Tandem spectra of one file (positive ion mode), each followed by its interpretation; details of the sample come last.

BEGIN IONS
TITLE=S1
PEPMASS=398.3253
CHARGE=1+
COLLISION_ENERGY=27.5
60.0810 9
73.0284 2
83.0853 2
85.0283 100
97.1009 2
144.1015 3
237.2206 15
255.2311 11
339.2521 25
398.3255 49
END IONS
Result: Level 3: CAR 16:1 | C23H43NO4 | [M+H]+. The chain is known only by its carbons and double bonds. Elutes at 339 s.
Peak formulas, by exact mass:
398.3255 = C23H44NO4+ (precursor)
339.2521 = C20H35O4+ (C3H9N lost)
255.2311 = C16H31O2+
237.2206 = C16H29O+
85.0283 = C4H5O2+
60.0810 = C3H10N+

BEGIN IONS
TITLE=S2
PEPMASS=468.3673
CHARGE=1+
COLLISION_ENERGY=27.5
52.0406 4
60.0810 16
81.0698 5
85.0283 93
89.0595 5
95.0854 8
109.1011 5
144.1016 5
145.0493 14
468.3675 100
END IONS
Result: Lipid: CAR 20:2;O (C27H49NO5, [M+H]+). Elutes at 339 s.
Peak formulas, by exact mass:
468.3675 = C27H50NO5+ (precursor)
145.0493 = C6H9O4+
144.1016 = C7H14NO2+
109.1011 = C8H13+
95.0854 = C7H11+
85.0283 = C4H5O2+
81.0698 = C6H9+
60.0810 = C3H10N+

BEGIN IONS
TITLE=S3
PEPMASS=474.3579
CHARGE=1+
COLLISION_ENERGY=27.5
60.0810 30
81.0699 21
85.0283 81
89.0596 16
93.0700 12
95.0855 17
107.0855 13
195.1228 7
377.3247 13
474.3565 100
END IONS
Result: Ion formula C29H48NO4+; adduct and structure open. Likely class: Fatty Acyls. Elutes at 340 s.
Peak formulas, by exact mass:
474.3565 = C29H48NO4+ (precursor)
107.0855 = C8H11+
95.0855 = C7H11+
93.0700 = C7H9+
85.0283 = C4H5O2+
81.0699 = C6H9+
60.0810 = C3H10N+

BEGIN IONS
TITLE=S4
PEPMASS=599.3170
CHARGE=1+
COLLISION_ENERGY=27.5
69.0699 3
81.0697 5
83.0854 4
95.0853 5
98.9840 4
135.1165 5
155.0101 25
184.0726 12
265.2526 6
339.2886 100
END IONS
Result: C27H52O12P+; most likely C27H51O12P as [M+H]+. No structure assigned. Likely class: Glycerophospholipids. Elutes at 340 s.
Peak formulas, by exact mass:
339.2886 = C21H39O3+
265.2526 = C18H33O+
155.0101 = C3H8O5P+
135.1165 = C10H15+
95.0853 = C7H11+
83.0854 = C6H11+
81.0697 = C6H9+

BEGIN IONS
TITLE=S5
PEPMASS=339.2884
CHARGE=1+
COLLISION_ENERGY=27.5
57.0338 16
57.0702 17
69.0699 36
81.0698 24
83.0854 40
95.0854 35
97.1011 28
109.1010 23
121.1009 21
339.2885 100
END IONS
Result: Ion formula C21H39O3+; adduct and structure open. Likely class: Glycerolipids. Possibly formed in the source. Elutes at 342 s.
Peak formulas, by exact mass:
339.2885 = C21H39O3+ (precursor)
121.1009 = C9H13+
109.1010 = C8H13+
97.1011 = C7H13+
95.0854 = C7H11+
83.0854 = C6H11+
81.0698 = C6H9+
69.0699 = C5H9+
57.0702 = C4H9+
57.0338 = C3H5O+

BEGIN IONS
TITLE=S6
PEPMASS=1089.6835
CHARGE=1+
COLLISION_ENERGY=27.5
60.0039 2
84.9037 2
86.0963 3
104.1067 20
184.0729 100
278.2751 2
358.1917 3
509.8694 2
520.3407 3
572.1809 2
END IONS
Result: Not annotated. Elutes at 343 s.

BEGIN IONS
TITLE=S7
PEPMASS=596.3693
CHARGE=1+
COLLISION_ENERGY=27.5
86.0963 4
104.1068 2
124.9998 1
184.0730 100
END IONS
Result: [M+H]+ of LPC 24:6, C32H54NO7P. Elutes at 343 s.
Peak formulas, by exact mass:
86.0963 = C5H12N+

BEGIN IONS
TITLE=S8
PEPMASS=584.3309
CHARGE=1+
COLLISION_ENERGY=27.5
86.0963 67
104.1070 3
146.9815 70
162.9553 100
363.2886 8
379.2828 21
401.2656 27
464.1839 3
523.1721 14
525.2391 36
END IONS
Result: C28H52NNaO8P+; most likely C28H52NO8P as [M+Na]+. No structure assigned. Likely class: Glycerophospholipids. Elutes at 343 s.
Peak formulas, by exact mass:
379.2828 = C23H39O4+
363.2886 = C23H39O3+
146.9815 = C2H5NaO4P+
86.0963 = C5H12N+

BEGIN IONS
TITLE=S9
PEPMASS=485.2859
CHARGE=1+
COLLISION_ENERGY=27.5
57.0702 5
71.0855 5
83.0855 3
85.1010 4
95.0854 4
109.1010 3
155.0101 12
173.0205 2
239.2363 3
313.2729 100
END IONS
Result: C22H45O9P, [M+H]+: LPG 16:0 or an isomer (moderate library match). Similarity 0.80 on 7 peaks. Elutes at 345 s.
Peak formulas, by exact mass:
313.2729 = C19H37O3+
239.2363 = C16H31O+
173.0205 = C3H10O6P+
155.0101 = C3H8O5P+
109.1010 = C8H13+

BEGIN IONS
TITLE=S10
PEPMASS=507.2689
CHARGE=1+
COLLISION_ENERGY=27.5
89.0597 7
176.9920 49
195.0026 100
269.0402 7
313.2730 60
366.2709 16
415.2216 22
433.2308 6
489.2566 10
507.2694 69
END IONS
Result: [M+Na]+ of LPG 16:0, C22H45O9P. Elutes at 345 s.
Peak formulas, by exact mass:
507.2694 = C22H45NaO9P+ (precursor)
489.2566 = C22H43NaO8P+ (H2O lost)
433.2308 = C19H39NaO7P+ (C3H6O2 lost)
415.2216 = C19H37NaO6P+ (C3H8O3 lost)
313.2730 = C19H37O3+
269.0402 = C6H15NaO8P+
195.0026 = C3H9NaO6P+
176.9920 = C3H7NaO5P+
89.0597 = C4H9O2+

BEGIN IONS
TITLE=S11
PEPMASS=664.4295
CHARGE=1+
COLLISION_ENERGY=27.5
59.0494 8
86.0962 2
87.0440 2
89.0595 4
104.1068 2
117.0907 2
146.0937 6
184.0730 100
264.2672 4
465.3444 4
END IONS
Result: Level 4: C37H63NO7P+. Elutes at 345 s.
Peak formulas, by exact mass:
59.0494 = C3H7O+

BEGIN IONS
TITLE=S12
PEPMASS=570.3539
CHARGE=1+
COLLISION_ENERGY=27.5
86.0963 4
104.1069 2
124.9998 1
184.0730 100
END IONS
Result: Ion formula C30H53NO7P+; adduct and structure open. Elutes at 346 s.

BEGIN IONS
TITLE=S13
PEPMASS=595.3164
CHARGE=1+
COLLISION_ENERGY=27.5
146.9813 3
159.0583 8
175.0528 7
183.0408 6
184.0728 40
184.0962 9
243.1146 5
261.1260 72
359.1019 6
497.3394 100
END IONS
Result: C27H52N2O8PS+; most likely C27H51N2O8PS as [M+H]+. No structure assigned. Likely class: Carboxylic acids and derivatives. Elutes at 347 s.
Structure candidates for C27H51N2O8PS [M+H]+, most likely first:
CCCCCCC=CCCCCCCCC(=O)SCCNC(=O)CCNC(=O)C(O)C(C)(C)COP(=O)(O)O 33%
not listed 67%
Peak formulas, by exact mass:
497.3394 = C27H49N2O4S+ (H3PO4 lost)
359.1019 = C11H24N2O7PS+
243.1146 = C12H20O3P+
184.0962 = C9H14NO3+
183.0408 = C5H12O5P+
175.0528 = C6H11N2O2S+
159.0583 = C6H11N2OS+

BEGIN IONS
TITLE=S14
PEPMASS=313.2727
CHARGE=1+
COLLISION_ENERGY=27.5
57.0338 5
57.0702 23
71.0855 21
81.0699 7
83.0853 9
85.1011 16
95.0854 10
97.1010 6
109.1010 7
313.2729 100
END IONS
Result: Ion formula C19H37O3+; adduct and structure open. Likely class: Glycerolipids. Co-elutes with S9, which gives this ion as a fragment: possibly formed in the source. Elutes at 348 s.
Peak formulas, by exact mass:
313.2729 = C19H37O3+ (precursor)
109.1010 = C8H13+
97.1010 = C7H13+
95.0854 = C7H11+
85.1011 = C6H13+
83.0853 = C6H11+
81.0699 = C6H9+
71.0855 = C5H11+
57.0702 = C4H9+
57.0338 = C3H5O+

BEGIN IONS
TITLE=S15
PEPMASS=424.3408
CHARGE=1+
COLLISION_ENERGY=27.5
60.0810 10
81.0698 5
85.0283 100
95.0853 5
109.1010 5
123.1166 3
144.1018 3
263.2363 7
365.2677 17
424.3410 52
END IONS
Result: Ion formula C25H46NO4+; adduct and structure open. Elutes at 349 s.
Peak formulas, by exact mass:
424.3410 = C25H46NO4+ (precursor)
365.2677 = C22H37O4+ (C3H9N lost)
263.2363 = C18H31O+
109.1010 = C8H13+
95.0853 = C7H11+
85.0283 = C4H5O2+
81.0698 = C6H9+
60.0810 = C3H10N+

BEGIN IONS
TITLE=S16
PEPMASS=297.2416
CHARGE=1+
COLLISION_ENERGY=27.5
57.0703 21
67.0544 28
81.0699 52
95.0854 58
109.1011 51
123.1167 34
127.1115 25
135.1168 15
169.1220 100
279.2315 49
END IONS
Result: Ion formula C18H33O3+; adduct and structure open. Elutes at 351 s.
Peak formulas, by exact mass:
279.2315 = C18H31O2+ (H2O lost)
169.1220 = C10H17O2+
135.1168 = C10H15+
127.1115 = C8H15O+
123.1167 = C9H15+
109.1011 = C8H13+
95.0854 = C7H11+
81.0699 = C6H9+
67.0544 = C5H7+
57.0703 = C4H9+

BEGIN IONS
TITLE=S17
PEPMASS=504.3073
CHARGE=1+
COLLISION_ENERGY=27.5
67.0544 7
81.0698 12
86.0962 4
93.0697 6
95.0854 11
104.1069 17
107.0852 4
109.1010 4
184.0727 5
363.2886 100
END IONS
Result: Fragments are those of a lysophosphatidylethanolamine. Mass fits LPE 20:3, C25H46NO7P, as [M+H]+. Double-bond position and branching are not determined. Elutes at 352 s.
Peak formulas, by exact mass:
363.2886 = C23H39O3+
109.1010 = C8H13+
95.0854 = C7H11+
93.0697 = C7H9+
81.0698 = C6H9+
67.0544 = C5H7+

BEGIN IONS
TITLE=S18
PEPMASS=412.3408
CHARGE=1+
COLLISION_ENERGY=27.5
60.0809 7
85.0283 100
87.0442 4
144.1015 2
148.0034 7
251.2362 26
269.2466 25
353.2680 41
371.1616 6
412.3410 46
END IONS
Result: Lipid: CAR 17:1 (C24H45NO4, [M+H]+). Elutes at 353 s.
Peak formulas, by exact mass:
412.3410 = C24H46NO4+ (precursor)
353.2680 = C21H37O4+ (C3H9N lost)
269.2466 = C17H33O2+
251.2362 = C17H31O+
87.0442 = C4H7O2+
85.0283 = C4H5O2+
60.0809 = C3H10N+

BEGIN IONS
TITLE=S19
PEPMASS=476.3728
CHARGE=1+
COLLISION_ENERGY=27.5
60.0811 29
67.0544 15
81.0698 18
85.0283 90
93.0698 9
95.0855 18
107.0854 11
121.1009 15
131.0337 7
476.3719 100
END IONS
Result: Ion formula C29H50NO4+; adduct and structure open. Elutes at 354 s.
Peak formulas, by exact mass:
476.3719 = C29H50NO4+ (precursor)
131.0337 = C5H7O4+
121.1009 = C9H13+
107.0854 = C8H11+
95.0855 = C7H11+
93.0698 = C7H9+
85.0283 = C4H5O2+
81.0698 = C6H9+
67.0544 = C5H7+
60.0811 = C3H10N+

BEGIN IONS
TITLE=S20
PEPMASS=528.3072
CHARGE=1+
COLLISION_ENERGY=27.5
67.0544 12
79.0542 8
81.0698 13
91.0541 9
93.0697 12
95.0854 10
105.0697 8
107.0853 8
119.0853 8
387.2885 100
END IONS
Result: [M+H]+ of LPE 22:5, C27H46NO7P (rule-based lipid annotation). Elutes at 356 s.
Peak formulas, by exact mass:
387.2885 = C25H39O3+
119.0853 = C9H11+
107.0853 = C8H11+
105.0697 = C8H9+
95.0854 = C7H11+
93.0697 = C7H9+
91.0541 = C7H7+
81.0698 = C6H9+
79.0542 = C6H7+
67.0544 = C5H7+

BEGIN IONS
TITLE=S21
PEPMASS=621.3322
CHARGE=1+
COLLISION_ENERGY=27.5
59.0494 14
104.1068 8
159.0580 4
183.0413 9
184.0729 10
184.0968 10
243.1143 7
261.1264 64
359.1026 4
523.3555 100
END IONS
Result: C29H54N2O8PS+; most likely C29H53N2O8PS as [M+H]+. No structure assigned. Likely class: Carboxylic acids and derivatives. Elutes at 357 s.
Structure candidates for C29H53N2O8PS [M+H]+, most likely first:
CCCCCC=CCC=CCCCCCCCC(=O)SCCNC(=O)CCNC(=O)C(O)C(C)(C)COP(=O)(O)O 48%
not listed 52%
Peak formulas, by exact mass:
523.3555 = C29H51N2O4S+ (H3PO4 lost)
359.1026 = C11H24N2O7PS+
243.1143 = C12H20O3P+
184.0968 = C9H14NO3+
183.0413 = C5H12O5P+
159.0580 = C6H11N2OS+
104.1068 = C5H14NO+
59.0494 = C3H7O+

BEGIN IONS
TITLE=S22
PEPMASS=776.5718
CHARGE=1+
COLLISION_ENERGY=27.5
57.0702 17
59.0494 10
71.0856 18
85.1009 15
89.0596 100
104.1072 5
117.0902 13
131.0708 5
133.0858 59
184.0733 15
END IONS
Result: C38H82NO14+; most likely C38H78O14 as [M+NH4]+. No structure assigned. Likely class: Organooxygen compounds. Elutes at 357 s.
Structure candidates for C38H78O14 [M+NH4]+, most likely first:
CCCCCCCCCCCCOCCOCCOCCOCCOCCOCCOCCOCCOCCOCCOCCOCCOCCO 47%
not listed 53%
Peak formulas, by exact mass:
133.0858 = C6H13O3+
131.0708 = C6H11O3+
117.0902 = C6H13O2+
89.0596 = C4H9O2+
85.1009 = C6H13+
71.0856 = C5H11+
59.0494 = C3H7O+
57.0702 = C4H9+

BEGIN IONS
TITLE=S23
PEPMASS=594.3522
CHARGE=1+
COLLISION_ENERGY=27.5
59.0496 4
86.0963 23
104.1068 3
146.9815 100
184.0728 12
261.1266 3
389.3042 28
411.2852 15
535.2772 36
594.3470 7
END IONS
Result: [M+Na]+ of LPC 22:4, C30H54NO7P. Elutes at 358 s.
Peak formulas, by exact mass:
594.3470 = C30H54NNaO7P+ (precursor)
535.2772 = C27H45NaO7P+ (C3H9N lost)
389.3042 = C25H41O3+
146.9815 = C2H5NaO4P+
86.0963 = C5H12N+
59.0496 = C3H7O+

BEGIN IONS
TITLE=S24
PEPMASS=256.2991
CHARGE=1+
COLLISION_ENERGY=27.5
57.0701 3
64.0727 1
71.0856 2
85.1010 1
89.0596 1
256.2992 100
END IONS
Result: Ion formula C17H38N+; adduct and structure open. Elutes at 359 s.
Peak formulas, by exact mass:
256.2992 = C17H38N+ (precursor)
85.1010 = C6H13+
71.0856 = C5H11+
57.0701 = C4H9+

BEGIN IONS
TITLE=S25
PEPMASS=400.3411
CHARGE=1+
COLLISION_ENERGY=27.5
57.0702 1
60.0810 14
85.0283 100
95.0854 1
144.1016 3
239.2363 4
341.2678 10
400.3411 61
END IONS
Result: Ion formula C23H46NO4+; adduct and structure open. Likely class: Fatty Acyls. Elutes at 359 s.
Peak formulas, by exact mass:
400.3411 = C23H46NO4+ (precursor)
341.2678 = C20H37O4+ (C3H9N lost)
85.0283 = C4H5O2+
60.0810 = C3H10N+

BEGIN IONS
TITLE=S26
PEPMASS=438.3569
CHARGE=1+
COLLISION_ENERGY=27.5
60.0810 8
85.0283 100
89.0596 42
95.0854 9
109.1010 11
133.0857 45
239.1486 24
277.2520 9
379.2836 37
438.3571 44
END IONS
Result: CAR 19:2, C26H47NO4, [M+H]+; acylcarnitine by its class-specific fragments. Double-bond position and branching are not determined. Elutes at 364 s.
Peak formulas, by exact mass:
438.3571 = C26H48NO4+ (precursor)
379.2836 = C23H39O4+ (C3H9N lost)
277.2520 = C19H33O+
109.1010 = C8H13+
95.0854 = C7H11+
85.0283 = C4H5O2+
60.0810 = C3H10N+

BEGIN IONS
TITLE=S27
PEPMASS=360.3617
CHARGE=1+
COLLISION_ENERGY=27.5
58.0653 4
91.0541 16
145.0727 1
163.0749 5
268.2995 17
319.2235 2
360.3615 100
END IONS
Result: [M]+ of C25H46N: Cetalkonium, CCCCCCCCCCCCCCCC[N+](C)(C)Cc1ccccc1, or an isomer much like it. Likely class: Benzene and substituted derivatives. Elutes at 364 s.
Structure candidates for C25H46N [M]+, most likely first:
Cetalkonium, CCCCCCCCCCCCCCCC[N+](C)(C)Cc1ccccc1 92%
not listed 8%
Peak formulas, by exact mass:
360.3615 = C25H46N+ (precursor)
268.2995 = C18H38N+ (C7H8 lost)
91.0541 = C7H7+
58.0653 = C3H8N+

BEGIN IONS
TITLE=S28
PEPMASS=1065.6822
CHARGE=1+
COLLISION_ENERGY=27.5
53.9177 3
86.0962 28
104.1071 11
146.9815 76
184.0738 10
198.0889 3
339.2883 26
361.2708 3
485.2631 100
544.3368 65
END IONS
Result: Ion formula C52H104N2NaO14P2+; adduct and structure open. Likely class: Glycerophospholipids. Elutes at 365 s.
Peak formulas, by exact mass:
146.9815 = C2H5NaO4P+
104.1071 = C5H14NO+
86.0962 = C5H12N+

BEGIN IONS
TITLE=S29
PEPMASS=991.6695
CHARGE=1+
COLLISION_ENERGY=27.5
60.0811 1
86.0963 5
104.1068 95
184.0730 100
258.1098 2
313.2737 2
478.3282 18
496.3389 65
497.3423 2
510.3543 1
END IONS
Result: Ion formula C48H101N2O14P2+; adduct and structure open. Likely class: Glycerophospholipids. Elutes at 367 s.
Peak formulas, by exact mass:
496.3389 = C24H51NO7P+
478.3282 = C24H49NO6P+
104.1068 = C5H14NO+
86.0963 = C5H12N+

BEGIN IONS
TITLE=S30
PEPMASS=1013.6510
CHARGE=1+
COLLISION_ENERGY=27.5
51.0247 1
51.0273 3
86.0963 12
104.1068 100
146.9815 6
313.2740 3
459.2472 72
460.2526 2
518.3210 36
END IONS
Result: Ion formula C48H100N2NaO14P2+; adduct and structure open. Likely class: Glycerophospholipids. Elutes at 367 s.
Peak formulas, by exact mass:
518.3210 = C24H50NNaO7P+
146.9815 = C2H5NaO4P+
104.1068 = C5H14NO+
86.0963 = C5H12N+

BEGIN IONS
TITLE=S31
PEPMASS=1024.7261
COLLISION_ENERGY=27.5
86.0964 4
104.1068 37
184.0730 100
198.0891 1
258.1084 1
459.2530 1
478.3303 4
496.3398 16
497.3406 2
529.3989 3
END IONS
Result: No confident match or formula. Elutes at 367 s.

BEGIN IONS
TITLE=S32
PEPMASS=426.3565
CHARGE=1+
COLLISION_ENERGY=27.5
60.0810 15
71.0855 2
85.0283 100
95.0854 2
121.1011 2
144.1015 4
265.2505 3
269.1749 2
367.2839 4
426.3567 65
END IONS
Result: Ion formula C25H48NO4+; adduct and structure open. Likely class: Fatty Acyls. Elutes at 368 s.
Peak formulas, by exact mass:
426.3567 = C25H48NO4+ (precursor)
367.2839 = C22H39O4+ (C3H9N lost)
85.0283 = C4H5O2+
60.0810 = C3H10N+

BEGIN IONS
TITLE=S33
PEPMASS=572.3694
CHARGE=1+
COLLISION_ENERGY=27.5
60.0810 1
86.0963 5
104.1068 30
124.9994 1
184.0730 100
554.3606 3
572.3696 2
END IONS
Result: LPC 22:4, C30H54NO7P, [M+H]+; lysophosphatidylcholine by its class-specific fragments. Elutes at 369 s.
Peak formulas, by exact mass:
572.3696 = C30H55NO7P+ (precursor)
104.1068 = C5H14NO+
86.0963 = C5H12N+

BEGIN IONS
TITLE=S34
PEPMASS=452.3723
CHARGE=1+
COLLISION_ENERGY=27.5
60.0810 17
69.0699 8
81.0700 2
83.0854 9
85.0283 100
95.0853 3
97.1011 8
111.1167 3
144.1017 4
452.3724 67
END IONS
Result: Ion formula C27H50NO4+; adduct and structure open. Likely class: Fatty Acyls. Elutes at 370 s.
Peak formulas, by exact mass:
452.3724 = C27H50NO4+ (precursor)
144.1017 = C7H14NO2+
97.1011 = C7H13+
85.0283 = C4H5O2+
83.0854 = C6H11+
69.0699 = C5H9+
60.0810 = C3H10N+

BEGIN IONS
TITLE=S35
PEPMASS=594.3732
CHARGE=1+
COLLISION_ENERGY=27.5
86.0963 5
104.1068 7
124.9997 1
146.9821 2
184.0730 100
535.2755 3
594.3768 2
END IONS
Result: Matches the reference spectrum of PC 21:1;O: C29H56NO9P, ion [M+H]+. Compound class: phosphatidylcholine. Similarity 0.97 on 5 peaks. Elutes at 370 s.
Peak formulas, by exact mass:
594.3768 = C29H57NO9P+ (precursor)
124.9997 = C2H6O4P+
104.1068 = C5H14NO+

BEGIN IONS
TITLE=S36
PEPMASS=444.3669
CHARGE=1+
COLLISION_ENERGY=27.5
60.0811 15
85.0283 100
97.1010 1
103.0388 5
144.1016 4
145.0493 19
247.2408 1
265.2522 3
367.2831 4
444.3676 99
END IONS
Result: Fragments are those of a acylcarnitine. Mass fits CAR 18:0;O, C25H49NO5, as [M+H]+. Elutes at 372 s.
Peak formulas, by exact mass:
444.3676 = C25H50NO5+ (precursor)
145.0493 = C6H9O4+
103.0388 = C4H7O3+
85.0283 = C4H5O2+
60.0811 = C3H10N+

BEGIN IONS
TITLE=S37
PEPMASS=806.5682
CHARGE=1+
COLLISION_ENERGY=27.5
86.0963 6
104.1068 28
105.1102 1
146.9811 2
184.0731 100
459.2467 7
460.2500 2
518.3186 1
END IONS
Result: Fragments are those of a phosphatidylcholine. Mass fits PC 38:6, C46H80NO8P, as [M+H]+. Elutes at 372 s.
Peak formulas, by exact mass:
104.1068 = C5H14NO+
86.0963 = C5H12N+

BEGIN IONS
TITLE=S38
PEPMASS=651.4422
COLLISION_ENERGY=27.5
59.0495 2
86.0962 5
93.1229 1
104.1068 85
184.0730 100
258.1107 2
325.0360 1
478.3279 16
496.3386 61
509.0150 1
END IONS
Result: No confident match or formula. Elutes at 373 s.

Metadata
Mass spectrometer: Thermo Q Exactive Orbitrap
Run type: pooled QC
Method: positive mode
Run details: sample source: Heart; material: Heart; chromatography: Reversed phase; Imtakt Cadenza CD-C18 (150 x 2.1mm, 3um)
Data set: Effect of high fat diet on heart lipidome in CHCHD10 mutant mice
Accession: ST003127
